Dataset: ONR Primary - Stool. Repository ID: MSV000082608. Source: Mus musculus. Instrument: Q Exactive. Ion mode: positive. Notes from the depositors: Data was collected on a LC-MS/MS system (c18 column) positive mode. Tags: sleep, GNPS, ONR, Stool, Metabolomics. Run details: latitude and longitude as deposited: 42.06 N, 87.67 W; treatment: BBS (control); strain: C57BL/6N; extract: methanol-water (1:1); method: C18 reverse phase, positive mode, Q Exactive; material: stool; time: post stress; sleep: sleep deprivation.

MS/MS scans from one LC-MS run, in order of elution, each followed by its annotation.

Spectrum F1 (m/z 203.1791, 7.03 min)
81.0700 ... 18 [C6H9+]
93.0699 ... 22 [C7H9+]
95.0855 ... 43 [C7H11+]
105.0697 ... 31 [C8H9+ (loss of C7H14)]
107.0855 ... 28 [C8H11+ (loss of C7H12)]
109.1011 ... 25 [C8H13+ (loss of C7H10)]
111.9680 ... 52
119.0854 ... 35 [C9H11+ (loss of C6H12)]
121.1009 ... 17 [C9H13+ (loss of C6H10)]
133.1008 ... 26 [C10H13+ (loss of C5H10)]
147.1166 ... 54 [C11H15+ (loss of C4H8)]
159.1167 ... 18 [C12H15+ (loss of C3H8)]
161.1325 ... 35 [C12H17+ (loss of C3H6)]
203.1793 ... 100 [C15H23+ precursor]
Call: The ion is C15H23+.

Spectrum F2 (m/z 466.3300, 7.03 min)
84.0810 ... 10 [C5H10N+]
172.0174 ... 8
294.3148 ... 100 [C20H40N+]
312.3254 ... 40 [C20H42NO+]
365.7273 ... 8
448.3203 ... 10
466.3334 ... 32 [C23H49NO6P+ precursor]
Call: Ion C23H49NO6P+, likely [M+H]+ of C23H48NO6P; structure open.

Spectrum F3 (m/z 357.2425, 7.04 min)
93.0698 ... 9 [C7H9+]
95.0852 ... 11 [C7H11+]
107.0854 ... 35 [C8H11+]
109.1013 ... 43 [C8H13+]
121.1011 ... 100 [C9H13+]
133.1004 ... 8 [C10H13+]
159.1180 ... 8
161.1330 ... 7 [C12H17+]
175.1479 ... 6 [C13H19+]
185.1328 ... 7 [C14H17+]
203.1440 ... 9
231.1380 ... 10 [C15H19O2+]
339.2309 ... 11 [C23H31O2+ (loss of H2O)]
357.2412 ... 42 [C23H33O3+ precursor]
Call: The ion is C23H33O3+.

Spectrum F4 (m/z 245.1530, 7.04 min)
95.0854 ... 9 [C7H11+]
119.0851 ... 10 [C9H11+]
121.1015 ... 8 [C9H13+]
133.1005 ... 7 [C10H13+]
145.1012 ... 9 [C11H13+]
157.1005 ... 8 [C12H13+ (loss of C4H8O2)]
173.1319 ... 38 [C13H17+ (loss of C3H4O2)]
175.1475 ... 12 [C13H19+ (loss of C3H2O2)]
199.1479 ... 100 [C15H19+ (loss of CH2O2)]
200.1520 ... 7
213.1638 ... 8
217.1589 ... 10 [C15H21O+ (loss of CO)]
227.1811 ... 11
245.1533 ... 77 [C16H21O2+ precursor]
Call: The ion is C16H21O2+.

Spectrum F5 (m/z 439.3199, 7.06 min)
95.0854 ... 85 [C7H11+]
107.0854 ... 50 [C8H11+]
109.1011 ... 56 [C8H13+]
121.1010 ... 100 [C9H13+]
135.1165 ... 48 [C10H15+]
147.1167 ... 44 [C11H15+]
149.1324 ... 99 [C11H17+]
161.1322 ... 44 [C12H17+]
171.1164 ... 42 [C13H15+]
175.1480 ... 49 [C13H19+]
177.1635 ... 100
189.1637 ... 84 [C14H21+]
203.1793 ... 69 [C15H23+]
439.3206 ... 72 [C29H43O3+ precursor]
Call: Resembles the [M+H-H2O]+ spectrum of a known compound (CC(=CCCC(C)C1CCC2(C)C3=CCC4C(C)(C)C(=O)CCC4(C)C3CCC12C)C(=O)O, m/z 437.3414); the precursor differs by +O -CH2. Ion formula C29H43O3+. The link is tentative.

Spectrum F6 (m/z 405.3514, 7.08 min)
95.0854 ... 30 [C7H11+]
107.0854 ... 9 [C8H11+]
109.1011 ... 45 [C8H13+]
119.0851 ... 11 [C9H11+]
121.1012 ... 17 [C9H13+]
123.1166 ... 10 [C9H15+]
147.1172 ... 9 [C11H15+]
159.1171 ... 9 [C12H15+]
187.1477 ... 9 [C14H19+]
201.1641 ... 33 [C15H21+]
215.1801 ... 13 [C16H23+]
227.1794 ... 14 [C17H23+]
281.2265 ... 12 [C21H29+]
405.3501 ... 100 [C30H45+ precursor]
Call: Ion C30H45+, likely [M+H-2H2O]+ of C30H48O2; structure open.

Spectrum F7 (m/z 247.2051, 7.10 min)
81.0699 ... 14 [C6H9+]
93.0698 ... 9 [C7H9+]
95.0855 ... 13 [C7H11+]
109.1009 ... 5 [C8H13+]
121.1011 ... 10 [C9H13+]
124.0868 ... 16
133.1011 ... 13 [C10H13+]
135.1164 ... 9 [C10H15+]
145.1003 ... 9 [C11H13+]
159.1168 ... 13 [C12H15+ (loss of C5H12O)]
173.1328 ... 14 [C13H17+ (loss of C4H10O)]
189.1635 ... 19 [C14H21+ (loss of C3H6O)]
229.1950 ... 100 [C17H25+ (loss of H2O)]
247.2048 ... 59 [C17H27O+ precursor]
Call: The ion is C17H27O+.
Ranked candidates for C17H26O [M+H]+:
  CC(=O)CC1(C)C2CC3(CC=C2C)C(C)CCC13, p=0.13
  CCC=CCC=CCC=CCC=CCCC(C)=O (in silico), p=0.03
  something else, p=0.84

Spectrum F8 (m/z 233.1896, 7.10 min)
95.0851 ... 23 [C7H11+]
107.0855 ... 21 [C8H11+]
109.1012 ... 18 [C8H13+]
119.0857 ... 20 [C9H11+]
121.1009 ... 25 [C9H13+]
133.1012 ... 18 [C10H13+]
145.1012 ... 14 [C11H13+ (loss of C5H12O)]
149.1325 ... 17 [C11H17+ (loss of C5H8O)]
159.1170 ... 29 [C12H15+ (loss of C4H10O)]
173.1328 ... 22 [C13H17+ (loss of C3H8O)]
175.1481 ... 59 [C13H19+ (loss of C3H6O)]
189.1637 ... 15 [C14H21+ (loss of C2H4O)]
215.1795 ... 55 [C16H23+ (loss of H2O)]
233.1897 ... 100 [C16H25O+ precursor]
Call: The ion is C16H25O+.
